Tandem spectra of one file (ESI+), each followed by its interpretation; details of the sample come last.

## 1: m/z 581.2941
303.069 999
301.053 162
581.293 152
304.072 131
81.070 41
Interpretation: Not annotated. tR 1169 s.

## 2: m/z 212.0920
88.076 999 C4H10NO+
91.055 392 C7H7+
212.095 386 precursor
98.061 331 C5H8NO+
194.082 291 C10H12NO3+ loss of H2O
135.117 171
195.113 160
111.045 146 C6H7O2+
83.086 124 C6H11+
167.085 124
Interpretation: Composition C10H14NO4+; not identified further. tR 1170 s.

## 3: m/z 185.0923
144.066 999 C6H10NO3+ loss of C2H3N
126.055 652 C6H8NO2+ loss of C2H5NO
122.061 565 C7H8NO+ loss of CH5NO2
149.071 557 C8H9N2O+ loss of 2 H2O
167.082 482 C8H11N2O2+ loss of H2O
185.093 398 precursor
168.066 371 C8H10NO3+ loss of NH3
121.077 294 C7H9N2+ loss of CH2O2 + H2O
107.061 228 C6H7N2+ loss of C2H6O3
150.055 211 C8H8NO2+ loss of H2O + NH3
Interpretation: Composition C8H13N2O3+; not identified further. tR 1170 s.

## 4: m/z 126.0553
126.055 999 precursor
108.045 231 C6H6NO+ loss of H2O
109.048 29
80.050 26 C5H6N+ loss of CH2O2
81.034 19 C5H5O+ loss of CH3NO
109.029 11 C6H5O2+ loss of NH3
109.076 10
Interpretation: Composition C6H8NO2+; not identified further. tR 1171 s.

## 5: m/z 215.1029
137.071 999 C7H9N2O+ loss of C2H6O3
215.103 762 precursor
98.985 676
74.097 627 C4H12N+
81.034 609 C5H5O+
179.082 601 C9H11N2O2+ loss of 2 H2O
197.093 548 C9H13N2O3+ loss of H2O
198.113 520
80.050 500 C5H6N+
186.079 296
Interpretation: Ion C9H15N2O4+, likely [M+H]+ of C9H14N2O4; structure open. Likely class: Diazines. tR 1172 s.
Possible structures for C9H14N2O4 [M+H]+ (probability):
1-(5-methylpyrazin-2-yl)butane-1,2,3,4-tetrol, Cc1cnc(C(O)C(O)C(O)CO)cn1, p=7%
1-(6-methylpyrazin-2-yl)butane-1,2,3,4-tetrol, Cc1cncc(C(O)C(O)C(O)CO)n1, p=7%
something else, p=86%

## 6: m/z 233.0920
233.093 999 precursor
215.082 820 C12H11N2O2+ loss of H2O
73.029 451 C3H5O2+
187.087 352 C11H11N2O+ loss of CH2O2
216.066 314 C12H10NO3+ loss of NH3
81.034 267 C5H5O+
188.092 240
188.071 202 C11H10NO2+ loss of CH3NO
91.055 202 C7H7+
160.076 157 C10H10NO+ loss of C2H3NO2
Interpretation: Composition C12H13N2O3+; not identified further. tR 1174 s.

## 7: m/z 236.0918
236.091 999 precursor
194.082 406 C10H12NO3+ loss of C2H2O
219.114 293
218.081 293 C12H12NO3+ loss of H2O
95.086 292 C7H11+
81.070 270 C6H9+
177.055 234 C10H9O3+ loss of C2H5NO
93.070 133 C7H9+
195.115 112
121.102 112 C9H13+
Interpretation: Composition C12H14NO4+; not identified further. tR 1176 s.

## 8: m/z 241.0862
213.091 999 C14H13O2+ loss of CO
241.086 272 precursor
214.096 217
199.076 189 C13H11O2+ loss of C2H2O
181.065 175 C13H9O+ loss of C2H4O2
183.081 113 C13H11O+ loss of C2H2O2
198.068 108 C13H10O2+•
182.072 74
185.096 73 C13H13O+ loss of C2O2
170.073 72
Interpretation: Composition C15H13O3+; not identified further. tR 1186 s.

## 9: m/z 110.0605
110.061 999 precursor
83.050 54 C5H7O+ loss of HCN
82.066 41 C5H8N+ loss of CO
55.055 28 C4H7+ loss of C2HNO
68.050 24 C4H6N+ loss of C2H2O
83.061 22
93.045 15
65.039 14 C5H5+ loss of CH3NO
69.034 13 C4H5O+ loss of C2H3N
67.042 8
Interpretation: Composition C6H8NO+; not identified further. tR 1188 s.

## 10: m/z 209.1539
209.154 999 precursor
193.123 62 C12H17O2+ loss of CH4
57.071 35 C4H9+
194.130 32
192.102 32
192.066 31
107.086 30 C8H11+
96.045 28
84.960 25
164.071 24
Interpretation: Composition C13H21O2+; not identified further. tR 1189 s.
Possible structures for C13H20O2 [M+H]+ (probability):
CC(=O)C=CC12OC1(C)CCCC2(C)C, p=20%
Carvyl propionate, C=C(C)C1CC=C(C)C(OC(=O)CC)C1, p=4%
something else, p=76%

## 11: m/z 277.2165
277.217 999 precursor
93.070 427 C7H9+
107.086 325 C8H11+
135.117 304 C10H15+
81.071 263 C6H9+
79.055 260 C6H7+
121.102 250 C9H13+
95.086 232 C7H11+
67.055 202 C5H7+
149.133 152 C11H17+
Interpretation: Composition C18H29O2+; not identified further. tR 1192 s.

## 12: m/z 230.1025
98.061 999 C5H8NO+
230.105 655 precursor
213.066 648
86.061 565 C4H8NO+
194.082 513 C10H12NO3+ loss of 2 H2O
185.071 386
97.029 363 C5H5O2+
212.092 351
213.128 138
81.034 132 C5H5O+
Interpretation: Composition C10H16NO5+; not identified further. tR 1196 s.

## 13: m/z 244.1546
90.056 999 C3H8NO2+
109.102 458 C8H13+
67.055 388 C5H7+
76.076 150 C3H10NO+
58.066 148 C3H8N+
173.118 132 C9H17O3+ loss of C3H5NO
57.071 84 C4H9+
244.157 81 precursor
144.081 74 C10H10N+
198.149 68 C11H20NO2+ loss of CH2O2
Interpretation: Composition C12H22NO4+; not identified further. Likely class: Carboxylic acids and derivatives. tR 1200 s.

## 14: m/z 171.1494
171.150 999 precursor
89.072 879 C3H9N2O+ loss of C6H10
72.045 782 C3H6NO+ loss of C6H13N
126.055 321
83.086 219 C6H11+ loss of C3H8N2O
55.055 87 C4H7+
98.061 56 C5H8NO+ loss of C4H11N
153.066 55
111.056 45
90.075 43
Interpretation: Ion C9H19N2O+, likely [M+H]+ of C9H18N2O; structure open. tR 1201 s.
Possible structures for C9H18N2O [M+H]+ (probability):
3-Cyclohexyl-1,1-dimethylurea, CN(C)C(=O)NC1CCCCC1, p=20%
something else, p=80%

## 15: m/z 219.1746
219.174 999 precursor
177.128 708 C12H17O+ loss of C3H6
203.143 237 C14H19O+ loss of CH4
178.132 145
205.160 125 C14H21O+ loss of CH2
161.096 106 C11H13O+ loss of C4H10
119.086 77 C9H11+
117.070 64 C9H9+
121.101 44 C9H13+ loss of C6H10O
202.086 44
Interpretation: Composition C15H23O+; not identified further. tR 1201 s.
Possible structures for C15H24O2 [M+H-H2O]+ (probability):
3,5-Di-tert-butyl-4-hydroxybenzyl alcohol, CC(C)(C)c1cc(CO)cc(C(C)(C)C)c1O, p=14%
something else, p=86%

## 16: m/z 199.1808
74.097 999 C4H12N+
199.181 320 precursor
100.076 314 C5H10NO+ loss of C6H13N
83.086 67 C6H11+
72.045 63 C3H6NO+
75.100 55
181.097 45
163.087 44
182.082 41
109.077 41 C6H9N2+ loss of C5H14O
Interpretation: Ion C11H23N2O+, likely [M+H]+ of C11H22N2O; structure open. tR 1201 s.
Possible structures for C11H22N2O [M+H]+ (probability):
3-cyclohexyl-1,1-diethylurea, CCN(CC)C(=O)NC1CCCCC1, p=17%
3-(cyclopentylmethyl)-1,1-diethylurea, CCN(CC)C(=O)NCC1CCCC1, p=5%
something else, p=78%

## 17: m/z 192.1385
192.139 999 precursor
133.065 830 C9H9O+ loss of C3H9N
105.071 457 C8H9+ loss of C4H9NO
119.050 281 C8H7O+ loss of C4H11N
58.066 159 C3H8N+
128.020 133
161.060 90
107.961 76
134.069 74
91.055 65 C7H7+
Interpretation: Composition C12H18NO+; not identified further. tR 1202 s.

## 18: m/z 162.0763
144.066 999 C6H10NO3+ loss of H2O
162.076 543 precursor
60.045 505 C2H6NO+
85.029 484 C4H5O2+ loss of C2H7NO2
86.024 400 C3H4NO2+ loss of C3H8O2
126.055 275 C6H8NO2+ loss of 2 H2O
116.071 242 C5H10NO2+ loss of CH2O2
98.061 225 C5H8NO+ loss of CH2O2 + H2O
58.030 181 C2H4NO+
84.045 160 C4H6NO+ loss of C2H6O3
Interpretation: Composition C6H12NO4+; not identified further. tR 1202 s.
Possible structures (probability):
2-amino-3,4,5,6-tetrahydroxyhexanal, NC(C=O)C(O)C(O)C(O)CO as [M+H-H2O]+, p=11%
Glucosamine, NC1C(O)OC(CO)C(O)C1O as [M+H-H2O]+, p=5%
3-amino-2,3-dideoxy-scyllo-inosose, NC1CC(=O)C(O)C(O)C1O as [M+H]+, p=3%
something else, p=81%

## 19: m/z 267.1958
267.196 999 precursor
249.185 786 C16H25O2+ loss of H2O
73.029 781 C3H5O2+
131.050 696 C9H7O+
121.065 508 C8H9O+
136.062 404
98.985 369
89.060 348
81.070 324 C6H9+
95.086 256 C7H11+
Interpretation: Composition C16H27O3+; not identified further. tR 1203 s.

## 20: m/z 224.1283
224.129 999 precursor
93.071 544 C7H9+
165.055 461 C9H9O3+ loss of C3H9N
121.065 250 C8H9O+
79.055 159 C6H7+
58.066 126 C3H8N+
91.055 105 C7H7+
100.113 80 C6H14N+
81.034 78 C5H5O+
60.082 78 C3H10N+
Interpretation: Composition C12H18NO3+; not identified further. tR 1204 s.
Possible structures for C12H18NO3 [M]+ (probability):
tyrosine betaine, C[N+](C)(C)C(Cc1ccc(O)cc1)C(=O)O, p=10%
C[N+](C)(C)CC(OC(=O)O)c1ccccc1 (in silico), p=5%
something else, p=85%

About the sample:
Species: Cyrtopodium glutiniferum
Acquired on: Q Exactive Plus
Preparation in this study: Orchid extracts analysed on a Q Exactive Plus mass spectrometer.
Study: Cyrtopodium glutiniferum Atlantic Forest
